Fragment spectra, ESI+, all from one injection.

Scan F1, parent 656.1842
70.065   3.10;
86.097   3.30;
91.054   17.74 = C7H7+;
119.050   30.00 = C8H7O+;
120.081   2.33;
147.045   28.56 = C9H7O2+;
157.040   4.71;
175.039   44.65 = C10H7O3+;
179.070   2.87;
181.050   9.95 = C9H9O4+;
207.066   100.00 = C11H11O4+
Result: Ion C28H34NO17+, likely [M+NH4]+ of C28H30O17; structure open. (p = 0.76). tR 4.5 min.

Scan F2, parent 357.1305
57.034   17.65 = C3H5O+;
84.081   7.56 = C5H10N+;
105.034   11.50 = C7H5O+;
120.045   10.43 = C7H6NO+;
121.029   9.12 = C7H5O2+;
125.035   29.13 = C5H5N2O2+;
139.050   9.17 = C6H7N2O2+;
148.040   24.74 = C8H6NO2+;
155.045   11.46 = C6H7N2O3+;
163.050   10.26 = C8H7N2O2+ (C7H14O6 lost);
179.045   10.79 = C8H7N2O3+ (C7H14O5 lost);
191.046   100.00 = C9H7N2O3+ (C6H14O5 lost);
209.056   45.24 = C9H9N2O4+ (C6H12O4 lost);
283.093   7.28 = C12H15N2O6+ (C3H6O2 lost)
Result: Ion C15H21N2O8+, likely [M+H]+ of C15H20N2O8; structure open. (p = 0.96). tR 4.3 min.

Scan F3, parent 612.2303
70.065   14.92;
81.034   19.56 = C5H5O+;
107.049   25.34 = C7H7O+;
117.070   11.48 = C9H9+;
145.065   31.01 = C10H9O+;
167.071   53.27 = C9H11O3+;
173.060   56.30 = C11H9O2+;
190.063   32.84 = C11H10O3+•;
205.086   100.00 = C12H13O3+;
217.087   41.38 = C13H13O3+;
235.097   39.14 = C13H15O4+;
265.108   47.85 = C14H17O5+;
383.150   12.77 = C22H23O6+;
401.159   20.80 = C22H25O7+
Result: Ion C28H38NO14+, likely [M+NH4]+ of C28H34O14; structure open. (p = 0.98). tR 4.3 min.
Structure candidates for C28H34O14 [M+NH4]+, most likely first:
- 0.10 COc1cc(C2OCC3C(c4cc(OC)c(OC5OC(C(=O)O)C(O)C(O)C5O)c(OC)c4)OCC23)cc(OC)c1O (in silico)
- 0.90 other

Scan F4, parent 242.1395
55.055   5.62 = C4H7+ (C8H13NO4 lost);
69.034   22.42 = C4H5O+ (C8H15NO3 lost);
83.049   97.27 = C5H7O+ (C7H13NO3 lost);
112.076   4.18 = C6H10NO+ (C6H10O3 lost);
139.112   84.33 = C9H15O+ (C3H5NO3 lost);
140.071   7.66 = C7H10NO2+ (C5H10O2 lost);
158.082   2.16;
167.107   100.00 = C10H15O2+ (C2H5NO2 lost);
168.066   5.02 = C8H10NO3+ (C4H10O lost);
186.077   3.19;
242.138   3.42 = C12H20NO4+ precursor
Result: Ion formula C12H20NO4+; adduct and structure open. (p = 1.00). tR 4.4 min.

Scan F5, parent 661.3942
70.065   91.70 = C4H8N+;
72.081   29.42 = C4H10N+;
86.097   45.09 = C5H12N+;
120.081   100.00 = C8H10N+;
157.098   12.49 = C7H13N2O2+;
185.093   6.93 = C8H13N2O3+;
187.109   8.33 = C8H15N2O3+;
215.140   78.08 = C10H19N2O3+;
233.165   30.15 = C14H21N2O+;
261.161   18.58 = C15H21N2O2+;
302.172   30.79 = C13H24N3O5+;
360.230   7.91 = C20H30N3O3+;
447.261   16.85 = C23H35N4O5+;
661.400   6.08 = C33H53N6O8+ precursor
Result: Ion C33H53N6O8+, likely [M+H]+ of C33H52N6O8; structure open. (p = 0.97). tR 4.4 min.
Structure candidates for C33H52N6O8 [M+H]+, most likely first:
- 0.14 CC(C)CC(NC(=O)C(N)Cc1ccccc1)C(=O)NC(C(=O)NC(CO)C(=O)N1CCCC1C(=O)NC(C(=O)O)C(C)C)C(C)C (in silico)
- 0.86 other

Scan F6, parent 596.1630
70.065   9.26;
84.081   5.08;
86.097   5.68;
89.039   4.07 = C7H5+;
110.072   2.46;
117.034   16.03 = C8H5O+;
145.029   43.26 = C9H5O2+;
149.060   8.15 = C9H9O2+;
151.040   7.68 = C8H7O3+;
177.055   100.00 = C10H9O3+;
181.050   2.66;
182.071   2.02;
207.066   2.75;
554.890   2.05
Result: Ion formula C26H30NO15+; adduct and structure open. (p = 0.96). tR 4.5 min.

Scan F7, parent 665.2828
85.029   24.51 = C4H5O2+;
109.029   16.92 = C6H5O2+;
122.060   19.51 = C7H8NO+;
140.071   31.10 = C7H10NO2+;
172.040   17.32 = C10H6NO2+;
204.066   20.24 = C11H10NO3+;
285.124   16.85 = C16H17N2O3+;
303.135   32.45 = C16H19N2O4+;
313.119   35.55 = C17H17N2O4+;
345.146   20.72 = C18H21N2O5+;
415.154   15.78 = C26H23O5+;
416.161   22.05 = C24H22N3O4+;
474.168   26.15 = C26H24N3O6+ (C8H17NO4 lost);
615.245   100.00 = C33H35N4O8+ (CH6O2 lost)
Result: Ion C34H41N4O10+, likely [M+H]+ of C34H40N4O10; structure open. (p = 0.95). tR 4.4 min.

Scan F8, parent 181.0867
65.039   5.56 = C5H5+ (C5H8O3 lost);
91.054   35.96 = C7H7+ (C3H6O3 lost);
93.070   25.95 = C7H9+ (C3H4O3 lost);
95.049   11.69 = C6H7O+ (C4H6O2 lost);
103.055   22.35 = C8H7+ (C2H6O3 lost);
105.045   6.74;
110.037   4.41 = C6H6O2+•;
116.972   5.22;
120.057   4.79 = C8H8O+•;
121.065   33.67 = C8H9O+ (C2H4O2 lost);
121.102   4.83;
149.060   13.78 = C9H9O2+ (CH4O lost);
166.063   16.70 = C9H10O3+•;
181.086   100.00 = C10H13O3+ precursor
Result: Ion formula C10H13O3+; adduct and structure open. (p = 1.00). tR 4.4 min.

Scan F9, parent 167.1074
55.055   7.58 = C4H7+ (C6H8O2 lost);
69.034   17.92 = C4H5O+ (C6H10O lost);
83.049   100.00 = C5H7O+ (C5H8O lost);
84.960   3.33;
107.086   2.42;
139.112   44.14 = C9H15O+ (CO lost);
167.107   5.94 = C10H15O2+ precursor
Result: Ion formula C10H15O2+; adduct and structure open. (p = 1.00). tR 4.4 min.

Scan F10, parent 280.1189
91.054   6.23 = C7H7+ (C7H11NO5 lost);
119.050   8.11 = C8H7O+ (C6H11NO4 lost);
120.081   3.43;
135.081   3.43;
147.044   100.00 = C9H7O2+ (C5H11NO3 lost);
173.052   3.12;
174.055   3.75;
177.055   3.07;
177.092   8.67 = C11H13O2+ (C3H5NO3 lost);
201.047   9.12;
202.050   16.90 = C11H8NO3+ (C3H10O2 lost);
205.086   64.73 = C12H13O3+ (C2H5NO2 lost);
219.057   18.86;
220.061   35.30 = C11H10NO4+ (C3H8O lost)
Result: Ion formula C14H18NO5+; adduct and structure open. (p = 0.92). tR 4.5 min.

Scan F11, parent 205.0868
65.039   2.11;
73.065   2.29;
85.029   3.42;
91.054   19.09 = C7H7+ (C5H6O3 lost);
119.049   11.56 = C8H7O+ (C4H6O2 lost);
120.081   5.11;
147.044   100.00 = C9H7O2+ (C3H6O lost);
149.024   2.14;
177.092   4.53 = C11H13O2+ (CO lost);
205.087   5.20 = C12H13O3+ precursor
Result: Ion formula C12H13O3+; adduct and structure open. (p = 0.99). tR 4.5 min.

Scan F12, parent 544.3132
70.065   18.51;
81.070   23.85 = C6H9+;
86.097   26.27;
107.086   28.69 = C8H11+;
141.019   20.45 = C6H5O4+;
145.101   20.26 = C11H13+;
146.061   32.06;
147.117   18.96 = C11H15+;
161.133   19.43 = C12H17+;
255.212   37.67 = C19H27+;
273.222   50.39 = C19H29O+;
297.222   57.52 = C21H29O+;
315.232   100.00 = C21H31O2+;
333.243   39.89 = C21H33O3+
Result: Ion formula C27H46NO10+; adduct and structure open. Class: Steroids and steroid derivatives. (p = 1.00). tR 4.3 min.

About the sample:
Organism: Mus musculus
MS platform: Q Exactive
Sample: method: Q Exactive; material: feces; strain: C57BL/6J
Data set: Hyperglycemic Gut Antibiotic Resilience
MassIVE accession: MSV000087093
